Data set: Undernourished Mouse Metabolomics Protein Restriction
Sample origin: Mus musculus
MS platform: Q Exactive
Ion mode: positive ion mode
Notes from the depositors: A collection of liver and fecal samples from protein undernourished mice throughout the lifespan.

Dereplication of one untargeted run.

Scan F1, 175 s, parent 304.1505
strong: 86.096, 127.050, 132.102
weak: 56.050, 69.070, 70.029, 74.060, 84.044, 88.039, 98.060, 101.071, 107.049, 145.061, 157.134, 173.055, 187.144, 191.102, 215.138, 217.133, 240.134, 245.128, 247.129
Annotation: C12H22N3O6+; most likely C12H21N3O6 as [M+H]+. No structure assigned.
Possible structures for C12H21N3O6 [M+H]+ (probability): 0.11 Gly-Asp-Leu, CC(C)CC(NC(=O)C(CC(=O)O)NC(=O)CN)C(=O)O | 0.11 Gly-Asp-Ile, CCC(C)C(NC(=O)C(CC(=O)O)NC(=O)CN)C(=O)O | 0.78 none of these
Peaks: 215.138 C10H19N2O3+ (C2H3NO3 lost) | 191.102 C7H15N2O4+ | 187.144 C9H19N2O2+ | 173.055 C6H9N2O4+ | 145.061 C5H9N2O3+ | 132.102 C6H14NO2+ | 127.050 C5H7N2O2+ | 107.049 C7H7O+ | 101.071 C4H9N2O+ | 88.039 C3H6NO2+ | 86.096 C5H12N+ | 84.044 C4H6NO+ | 74.060 C3H8NO+ | 56.050 C3H6N+

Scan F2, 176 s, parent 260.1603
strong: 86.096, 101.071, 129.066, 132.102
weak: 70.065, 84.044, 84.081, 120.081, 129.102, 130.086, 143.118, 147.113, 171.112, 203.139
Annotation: C11H22N3O4+; most likely C11H21N3O4 as [M+H]+. No structure assigned.
Peaks: 171.112 C8H15N2O2+ (C3H7NO2 lost) | 143.118 C7H15N2O+ | 132.102 C6H14NO2+ | 129.102 C6H13N2O+ | 129.066 C5H9N2O2+ | 101.071 C4H9N2O+ | 86.096 C5H12N+ | 84.081 C5H10N+ | 84.044 C4H6NO+ | 70.065 C4H8N+

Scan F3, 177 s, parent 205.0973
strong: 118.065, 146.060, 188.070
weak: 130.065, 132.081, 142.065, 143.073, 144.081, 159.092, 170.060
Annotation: [M+H]+, C11H12N2O2, NC(Cc1c[nH]c2ccccc12)C(=O)O, Tryptophan [level 2] Isomers are not excluded.
Peaks: 188.070 C11H10NO2+ (NH3 lost) | 170.060 C11H8NO+ (H2O + NH3 lost) | 159.092 C10H11N2+ tryptophan immonium | 146.060 C9H8NO+ (C2H5NO lost) | 144.081 C10H10N+ (CH3NO2 lost) | 142.065 C10H8N+ (CH5NO2 lost) | 132.081 C9H10N+ (C2H3NO2 lost) | 130.065 C9H8N+ indolylmethyl (quinolinium) | 118.065 C8H8N+ (C3H5NO2 lost)

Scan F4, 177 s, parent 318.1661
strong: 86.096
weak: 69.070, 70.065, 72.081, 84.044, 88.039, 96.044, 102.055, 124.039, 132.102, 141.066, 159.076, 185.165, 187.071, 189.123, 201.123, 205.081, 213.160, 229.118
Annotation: C13H24N3O6+; most likely C13H23N3O6 as [M+H]+. No structure assigned.
Peaks: 229.118 C10H17N2O4+ (C3H7NO2 lost) | 213.160 C11H21N2O2+ | 205.081 C7H13N2O5+ | 201.123 C9H17N2O3+ | 189.123 C8H17N2O3+ | 187.071 C7H11N2O4+ | 185.165 C10H21N2O+ | 159.076 C6H11N2O3+ | 141.066 C6H9N2O2+ | 132.102 C6H14NO2+ | 124.039 C6H6NO2+ | 102.055 C4H8NO2+ | 96.044 C5H6NO+ | 88.039 C3H6NO2+ | 86.096 C5H12N+ | 84.044 C4H6NO+ | 72.081 C4H10N+ | 70.065 C4H8N+ | 69.070 C5H9+

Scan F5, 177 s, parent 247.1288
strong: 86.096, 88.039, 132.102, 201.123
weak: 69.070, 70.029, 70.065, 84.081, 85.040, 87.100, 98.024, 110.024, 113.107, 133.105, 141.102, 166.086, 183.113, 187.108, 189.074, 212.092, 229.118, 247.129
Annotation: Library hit: aspartylleucine; C10H18N2O5; [M+H]+; C(CC(C)C)(NC(=O)C(N)CC(=O)O)C(=O)O. Isomers are not excluded.
Peaks: 247.129 C10H19N2O5+ (precursor) | 229.118 C10H17N2O4+ (H2O lost) | 212.092 C10H14NO4+ (H2O + NH3 lost) | 201.123 C9H17N2O3+ (CH2O2 lost) | 187.108 C8H15N2O3+ (C2H4O2 lost) | 183.113 C9H15N2O2+ (CH2O2 + H2O lost) | 166.086 C9H12NO2+ (CH7NO3 lost) | 141.102 C7H13N2O+ | 132.102 C6H14NO2+ | 113.107 C6H13N2+ | 110.024 C5H4NO2+ | 98.024 C4H4NO2+ | 88.039 C3H6NO2+ | 86.096 C5H12N+ | 85.040 C3H5N2O+ | 84.081 C5H10N+ | 70.065 C4H8N+ | 70.029 C3H4NO+ | 69.070 C5H9+

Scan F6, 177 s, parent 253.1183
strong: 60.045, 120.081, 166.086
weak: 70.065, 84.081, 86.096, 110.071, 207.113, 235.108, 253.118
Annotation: Neutral formula C12H16N2O4 ([M+H]+); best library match Ser-phe, SMILES OCC(N)C(=O)NC(Cc1ccccc1)C(=O)O. Regioisomers cannot be ruled out by MS2.
Peaks: 253.118 C12H17N2O4+ (precursor) | 235.108 C12H15N2O3+ (H2O lost) | 207.113 C11H15N2O2+ (CH2O2 lost) | 166.086 C9H12NO2+ (C3H5NO2 lost) | 120.081 C8H10N+ phenylalanine immonium | 86.096 C5H12N+ | 84.081 C5H10N+ | 70.065 C4H8N+ | 60.045 C2H6NO+

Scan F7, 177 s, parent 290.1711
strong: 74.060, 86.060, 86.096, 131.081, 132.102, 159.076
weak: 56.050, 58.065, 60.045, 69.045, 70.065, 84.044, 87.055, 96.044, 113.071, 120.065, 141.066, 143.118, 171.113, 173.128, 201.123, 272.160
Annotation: C12H24N3O5+; most likely C12H23N3O5 as [M+H]+. No structure assigned.
Possible structures for C12H23N3O5 [M+H]+ (probability): 0.29 Thr-Gly-Leu, CC(C)CC(NC(=O)CNC(=O)C(N)C(C)O)C(=O)O | 0.13 Thr-Gly-Ile, CCC(C)C(NC(=O)CNC(=O)C(N)C(C)O)C(=O)O | 0.58 none of these
Peaks: 272.160 C12H22N3O4+ (H2O lost) | 201.123 C9H17N2O3+ (C3H7NO2 lost) | 173.128 C8H17N2O2+ | 171.113 C8H15N2O2+ | 159.076 C6H11N2O3+ | 143.118 C7H15N2O+ | 141.066 C6H9N2O2+ | 132.102 C6H14NO2+ | 131.081 C5H11N2O2+ | 120.065 C4H10NO3+ | 113.071 C5H9N2O+ | 96.044 C5H6NO+ | 87.055 C3H7N2O+ | 86.096 C5H12N+ | 86.060 C4H8NO+ | 74.060 C3H8NO+ | 70.065 C4H8N+ | 69.045 C3H5N2+ | 60.045 C2H6NO+ | 58.065 C3H8N+ | 56.050 C3H6N+

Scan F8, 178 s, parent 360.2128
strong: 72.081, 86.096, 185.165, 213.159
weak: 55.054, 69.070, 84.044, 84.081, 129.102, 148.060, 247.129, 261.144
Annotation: C16H30N3O6+; most likely C16H29N3O6 as [M+H]+. No structure assigned. Likely class: Polypeptides.
Possible structures for C16H29N3O6 [M+H]+ (probability): 0.48 Ile-Val-Glu, CCC(C)C(N)C(=O)NC(C(=O)NC(CCC(=O)O)C(=O)O)C(C)C | 0.06 Leu-Val-Glu, CC(C)CC(N)C(=O)NC(C(=O)NC(CCC(=O)O)C(=O)O)C(C)C | 0.04 Val-Ile-Glu, CCC(C)C(NC(=O)C(N)C(C)C)C(=O)NC(CCC(=O)O)C(=O)O | 0.42 none of these
Peaks: 247.129 C10H19N2O5+ | 213.159 C11H21N2O2+ | 185.165 C10H21N2O+ | 148.060 C5H10NO4+ | 129.102 C6H13N2O+ | 86.096 C5H12N+ | 84.081 C5H10N+ | 72.081 C4H10N+ | 69.070 C5H9+ | 55.054 C4H7+
